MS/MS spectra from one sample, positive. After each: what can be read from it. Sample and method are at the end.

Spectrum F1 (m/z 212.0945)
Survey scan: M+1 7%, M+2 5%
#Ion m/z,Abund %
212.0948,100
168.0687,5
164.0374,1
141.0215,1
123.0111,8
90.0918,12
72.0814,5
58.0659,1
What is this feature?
Composition C7H18NO4S+; not identified further. Likely class: Organic sulfonic acids and derivatives. Estimated probability 1.00. tR 11.3 min. Energy setting: 35.
Peak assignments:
58.0659 = C3H8N+
72.0814 = C4H10N+
90.0918 = C4H12NO+
123.0111 = C3H7O3S+ loss of C4H11NO
141.0215 = C3H9O4S+ loss of C4H9N
164.0374 = C5H10NO3S+ loss of C2H8O
168.0687 = C5H14NO3S+ loss of C2H4O
212.0948 = precursor

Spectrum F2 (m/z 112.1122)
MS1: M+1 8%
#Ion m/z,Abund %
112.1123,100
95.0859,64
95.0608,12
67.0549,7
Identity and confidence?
Composition C7H14N+; not identified further. Estimated probability 1.00. tR 11.0 min. Energy setting: 35.
Peak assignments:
67.0549 = C5H7+ loss of C2H7N
95.0859 = C7H11+ loss of NH3
112.1123 = precursor

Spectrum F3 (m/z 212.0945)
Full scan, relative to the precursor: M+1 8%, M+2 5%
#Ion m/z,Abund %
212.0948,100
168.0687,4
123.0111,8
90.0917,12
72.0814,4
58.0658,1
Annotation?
Composition C7H18NO4S+; not identified further. Likely class: Organic sulfonic acids and derivatives. Estimated probability 1.00. tR 10.9 min. Energy setting: 35.
Peak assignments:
58.0658 = C3H8N+
72.0814 = C4H10N+
90.0917 = C4H12NO+
123.0111 = C3H7O3S+ loss of C4H11NO
168.0687 = C5H14NO3S+ loss of C2H4O
212.0948 = precursor

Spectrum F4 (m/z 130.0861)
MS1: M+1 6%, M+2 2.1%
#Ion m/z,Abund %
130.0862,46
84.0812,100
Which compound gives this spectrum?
Composition C6H12NO2+; not identified further. Possibly formed in the source. Estimated probability 1.00. tR 11.2 min. Energy setting: 35.
Peak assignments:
84.0812 = C5H10N+ loss of CH2O2
130.0862 = precursor

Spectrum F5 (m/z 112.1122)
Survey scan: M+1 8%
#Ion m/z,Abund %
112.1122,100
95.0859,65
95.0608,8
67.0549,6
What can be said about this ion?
Composition C7H14N+; not identified further. Estimated probability 1.00. tR 11.8 min. Energy setting: 35.
Peak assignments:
67.0549 = C5H7+ loss of C2H7N
95.0859 = C7H11+ loss of NH3
112.1122 = precursor

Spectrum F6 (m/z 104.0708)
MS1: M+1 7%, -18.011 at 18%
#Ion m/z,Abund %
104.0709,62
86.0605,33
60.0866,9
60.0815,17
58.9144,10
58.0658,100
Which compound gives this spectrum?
Composition C4H10NO2+; not identified further. Estimated probability 0.90. tR 12.0 min. Energy setting: 35.
Peak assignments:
58.0658 = C3H8N+ loss of CH2O2
60.0815 = C3H10N+ loss of CO2
86.0605 = C4H8NO+ loss of H2O
104.0709 = precursor
Possible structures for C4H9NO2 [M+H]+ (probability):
6% 2-(dimethylamino)-2-hydroxyacetaldehyde, CN(C)C(O)C=O
3% N-Ethylglycine, CCNCC(=O)O
3% N-Methyl-alanine, CNC(C)C(=O)O
88% other

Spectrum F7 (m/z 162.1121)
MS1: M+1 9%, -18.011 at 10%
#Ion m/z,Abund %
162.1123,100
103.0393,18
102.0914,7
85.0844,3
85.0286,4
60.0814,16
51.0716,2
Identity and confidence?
Composition C7H16NO3+; not identified further. Estimated probability 1.00. tR 11.8 min. Energy setting: 35.
Peak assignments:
60.0814 = C3H10N+
85.0286 = C4H5O2+ loss of C3H11NO
102.0914 = C5H12NO+ loss of C2H4O2
103.0393 = C4H7O3+ loss of C3H9N
162.1123 = precursor

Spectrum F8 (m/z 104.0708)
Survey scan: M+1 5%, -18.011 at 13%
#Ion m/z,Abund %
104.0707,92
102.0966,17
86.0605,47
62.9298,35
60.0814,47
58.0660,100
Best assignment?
Composition C4H10NO2+; not identified further. Estimated probability 0.94. tR 11.6 min. Energy setting: 35.
Peak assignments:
58.0660 = C3H8N+ loss of CH2O2
60.0814 = C3H10N+ loss of CO2
86.0605 = C4H8NO+ loss of H2O
104.0707 = precursor
Possible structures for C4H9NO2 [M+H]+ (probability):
7% 3-amino-1-hydroxybutan-2-one, CC(N)C(=O)CO
5% 1-hydroxy-1-(methylamino)propan-2-one, CNC(O)C(C)=O
4% 1-amino-1-hydroxybutan-2-one, CCC(=O)C(N)O
84% other

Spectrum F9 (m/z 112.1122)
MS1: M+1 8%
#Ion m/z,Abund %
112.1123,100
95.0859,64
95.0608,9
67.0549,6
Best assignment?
Composition C7H14N+; not identified further. Estimated probability 1.00. tR 11.4 min. Energy setting: 35.
Peak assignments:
67.0549 = C5H7+ loss of C2H7N
95.0859 = C7H11+ loss of NH3
112.1123 = precursor

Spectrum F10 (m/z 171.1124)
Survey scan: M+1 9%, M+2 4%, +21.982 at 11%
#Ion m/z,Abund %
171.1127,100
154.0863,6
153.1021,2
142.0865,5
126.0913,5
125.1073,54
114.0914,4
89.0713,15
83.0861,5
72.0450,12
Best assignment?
Composition C8H15N2O2+; not identified further. Estimated probability 0.99. tR 11.3 min. Energy setting: 35.
Peak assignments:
72.0450 = C3H6NO+ loss of C5H9NO
83.0861 = C6H11+ loss of C2H4N2O2
89.0713 = C3H9N2O+ loss of C5H6O
114.0914 = C6H12NO+ loss of C2H3NO
125.1073 = C7H13N2+ loss of CH2O2
126.0913 = C7H12NO+ loss of CH3NO
142.0865 = C7H12NO2+ loss of CH3N
153.1021 = C8H13N2O+ loss of H2O
154.0863 = C8H12NO2+ loss of NH3
171.1127 = precursor

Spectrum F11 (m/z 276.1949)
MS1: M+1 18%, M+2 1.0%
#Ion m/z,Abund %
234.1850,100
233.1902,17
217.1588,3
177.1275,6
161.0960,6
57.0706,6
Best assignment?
Composition C17H26NO2+; not identified further. Estimated probability 0.99. tR 11.4 min. Energy setting: 35.
Peak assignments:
57.0706 = C4H9+
161.0960 = C11H13O+
177.1275 = C12H17O+ loss of C5H9NO
233.1902 = C16H25O+ loss of HNCO
234.1850 = C15H24NO+ loss of C2H2O

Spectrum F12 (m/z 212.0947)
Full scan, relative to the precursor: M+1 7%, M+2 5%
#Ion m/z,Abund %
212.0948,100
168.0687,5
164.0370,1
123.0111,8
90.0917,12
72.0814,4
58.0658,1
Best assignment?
Composition C7H18NO4S+; not identified further. Likely class: Organic sulfonic acids and derivatives. Estimated probability 1.00. tR 11.7 min. Energy setting: 35.
Peak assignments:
58.0658 = C3H8N+
72.0814 = C4H10N+
90.0917 = C4H12NO+
123.0111 = C3H7O3S+ loss of C4H11NO
164.0370 = C5H10NO3S+ loss of C2H8O
168.0687 = C5H14NO3S+ loss of C2H4O
212.0948 = precursor

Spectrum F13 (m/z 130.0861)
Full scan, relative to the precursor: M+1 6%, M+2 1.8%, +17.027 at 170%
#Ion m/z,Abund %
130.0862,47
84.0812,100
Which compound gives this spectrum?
Likely formula C6H11NO2 ([M+H]+, ion C6H12NO2+). Estimated probability 0.96. tR 11.7 min. Energy setting: 35.
Peak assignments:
84.0812 = C5H10N+ loss of CH2O2
130.0862 = precursor
Possible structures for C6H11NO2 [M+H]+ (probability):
11% Pipecolic acid, O=C(O)C1CCCCN1
4% cycloleucine, NC1(C(=O)O)CCCC1
85% other

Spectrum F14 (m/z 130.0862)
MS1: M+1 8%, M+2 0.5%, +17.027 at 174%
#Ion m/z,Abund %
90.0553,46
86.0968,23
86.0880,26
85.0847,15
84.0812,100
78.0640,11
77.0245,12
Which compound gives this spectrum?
Composition C6H12NO2+; not identified further. Likely class: Carboxylic acids and derivatives. Estimated probability 0.99. tR 11.7 min. Energy setting: 35.
Peak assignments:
84.0812 = C5H10N+ loss of CH2O2
86.0968 = C5H12N+ loss of CO2
90.0553 = C3H8NO2+ loss of C3H4
Possible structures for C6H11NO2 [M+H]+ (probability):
36% 2-(prop-1-en-2-ylamino)propanoic acid, C=C(C)NC(C)C(=O)O
64% other

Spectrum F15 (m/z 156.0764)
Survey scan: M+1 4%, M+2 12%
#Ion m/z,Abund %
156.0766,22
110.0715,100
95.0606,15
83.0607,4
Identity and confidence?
[M+H]+ of C6H9N3O2: histidine, NC(Cc1c[nH]cn1)C(=O)O. Likely class: Carboxylic acids and derivatives. Estimated probability 0.95. tR 11.1 min. Energy setting: 35.
Peak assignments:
95.0606 = C5H7N2+ loss of CH3NO2
110.0715 = C5H8N3+ histidine immonium
156.0766 = precursor
Possible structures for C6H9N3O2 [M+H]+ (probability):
95% histidine, NC(Cc1c[nH]cn1)C(=O)O
5% other

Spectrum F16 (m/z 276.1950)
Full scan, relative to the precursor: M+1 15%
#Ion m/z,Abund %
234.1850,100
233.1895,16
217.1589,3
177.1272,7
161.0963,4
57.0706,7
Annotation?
Composition C17H26NO2+; not identified further. Estimated probability 0.99. tR 12.0 min. Energy setting: 35.
Peak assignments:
57.0706 = C4H9+
177.1272 = C12H17O+ loss of C5H9NO
233.1895 = C16H25O+ loss of HNCO
234.1850 = C15H24NO+ loss of C2H2O

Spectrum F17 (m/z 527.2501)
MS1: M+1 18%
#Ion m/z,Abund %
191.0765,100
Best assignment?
Unknown. tR 12.0 min. Energy setting: 35.

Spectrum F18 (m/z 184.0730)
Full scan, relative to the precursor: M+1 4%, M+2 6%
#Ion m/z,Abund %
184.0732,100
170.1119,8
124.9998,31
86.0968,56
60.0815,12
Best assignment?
Composition C5H15NO4P+; not identified further. Estimated probability 1.00. tR 11.7 min. Energy setting: 35.
Peak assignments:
60.0815 = C3H10N+
86.0968 = C5H12N+ loss of H3PO4
124.9998 = C2H6O4P+ loss of C3H9N
184.0732 = precursor

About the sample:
Species: Mus musculus
Acquired on: Thermo Q Exactive Orbitrap
Method: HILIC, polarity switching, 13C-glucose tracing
Material: placenta
Genotype: wild type
Sample: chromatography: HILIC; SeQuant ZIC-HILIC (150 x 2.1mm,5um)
Project: Atlas of fetal metabolism during mid-to-late gestation and diabetic pregnancy. Dynamic Labelling experiment.
Repository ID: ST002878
